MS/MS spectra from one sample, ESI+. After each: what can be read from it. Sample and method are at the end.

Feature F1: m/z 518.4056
strong (>30%): 104.1074 [C5H14NO+] 518.4055 [precursor]
medium (5-30%): 132.1021 [C6H14NO2+]
weak (<5%): 81.0705 85.1019 86.0970 95.0861 109.1015 327.2892 355.2838
Composition C28H56NO7+; not identified further. (p = 0.98). RT = 10.7 min

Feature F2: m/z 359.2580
strong (>30%): 93.0704 [C7H9+] 107.0860 [C8H11+] 159.1172 [C12H15+]
medium (5-30%): 81.0706 [C6H9+] 91.0548 [C7H7+] 95.0862 [C7H11+] 105.0704 [C8H9+] 111.0812 119.0859 [C9H11+] 121.1018 [C9H13+] 131.0857 [C10H11+] 133.1013 143.0860 [C11H11+] 145.1017 147.1168 [C11H15+] 157.1017 [C12H13+] 161.1326 [C12H17+] 187.1485 [C14H19+]
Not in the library, but it fragments like Bufalin (CC12CCC(O)CC1CCC1C2CCC2(C)C(c3ccc(=O)oc3)CCC12O) offset by -27.9949 = -CO. That gives C23H34O3 ([M+H]+). The link is tentative. RT = 10.9 min

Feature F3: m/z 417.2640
strong (>30%): 81.0704 [C6H9+] 93.0703 [C7H9+] 95.0862 [C7H11+] 105.0704 [C8H9+] 107.0858 [C8H11+] 109.1017 [C8H13+] 119.0859 [C9H11+] 121.1016 [C9H13+] 131.0859 [C10H11+] 133.1011 145.1017 149.0961 [C10H13O+] 159.1167 [C12H15+] 177.0911 [C11H13O2+] 417.2674 [precursor]
medium (5-30%): 79.0550 [C6H7+] 175.1123 [C12H15O+] 385.2355
Composition C25H37O5+; not identified further. (p = 0.99). RT = 10.8 min

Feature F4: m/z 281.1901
strong (>30%): 281.1897 [precursor]
medium (5-30%): 95.0860 [C7H11+] 105.0703 [C8H9+] 107.0860 [C8H11+] 119.0859 [C9H11+] 131.0860 [C10H11+] 133.1012 143.0857 [C11H11+] 156.0936 [C12H12+•] 157.1012 [C12H13+] 159.0808 [C11H11O+] 161.0964 [C11H13O+] 171.1169 [C13H15+] 197.1328 [C15H17+ (loss of C5H8O)] 207.1178 [C16H15+ (loss of C4H10O)] 221.1331 [C17H17+ (loss of C3H8O)] 225.1279 [C16H17O+ (loss of C4H8)] 263.1795 [C20H23+ (loss of H2O)]
Composition C20H25O+; not identified further. (p = 1.00). RT = 10.8 min

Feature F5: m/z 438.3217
strong (>30%): 79.0550 [C6H7+] 81.0705 [C6H9+] 91.0548 [C7H7+] 93.0704 [C7H9+] 95.0862 [C7H11+] 105.0704 [C8H9+] 107.0859 [C8H11+] 117.0704 [C9H9+] 119.0859 [C9H11+] 129.0701 [C10H9+] 131.0858 [C10H11+] 133.1013 143.0857 [C11H11+] 145.1013 157.1013 [C12H13+] 159.1171 [C12H15+] 169.1011 [C13H13+] 171.1169 [C13H15+]
Composition C25H44NO5+; not identified further. (p = 0.99). RT = 10.6 min

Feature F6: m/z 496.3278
strong (>30%): 81.0706 [C6H9+] 93.0705 [C7H9+] 95.0861 [C7H11+] 104.1075 [C5H14NO+] 105.0701 [C8H9+] 107.0858 [C8H11+] 109.1017 [C8H13+] 119.0857 [C9H11+] 121.1017 [C9H13+] 154.0860 [C8H12NO2+] 241.2160
medium (5-30%): 85.0655 [C5H9O+] 123.1170 [C9H15+] 133.1013 147.1171 [C11H15+] 157.0862 [C8H13O3+] 161.1325 [C12H17+] 420.9500
Composition C27H46NO7+; not identified further. (p = 0.91). RT = 10.8 min

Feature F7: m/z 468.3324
strong (>30%): 143.0704 [C7H11O3+] 433.2952 [C26H41O5+ (loss of H2O + NH3)]
medium (5-30%): 81.0704 [C6H9+] 83.0499 [C5H7O+] 89.0604 95.0861 [C7H11+] 97.0654 [C6H9O+] 107.0861 [C8H11+] 109.1014 [C8H13+] 119.0858 [C9H11+] 121.1013 [C9H13+] 125.0601 [C7H9O2+] 133.1015 135.1171 [C10H15+] 147.1173 [C11H15+] 175.1486 [C13H19+] 273.2217 [C19H29O+] 291.2326 [C19H31O2+]
Composition C26H46NO6+; not identified further. (p = 0.99). RT = 10.9 min

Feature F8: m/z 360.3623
strong (>30%): 91.0549 [C7H7+] 360.3628 [precursor]
medium (5-30%): 268.3001 [C18H38N+ (loss of C7H8)]
weak (<5%): 81.0707 93.0706 95.0863 107.0859 [C8H11+] 108.0896 109.1017 119.0858 123.1179 133.1018 268.3295 282.9219 311.2003 328.2333 342.2504
Composition C25H46N+; not identified further. Class: Benzene and substituted derivatives. (p = 1.00). RT = 10.9 min

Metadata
Source given for the study: environmental samples
MS platform: Q Exactive
Extract: solid-phase extraction, PPL cartridge
Material: seawater dissolved organic matter
Setting: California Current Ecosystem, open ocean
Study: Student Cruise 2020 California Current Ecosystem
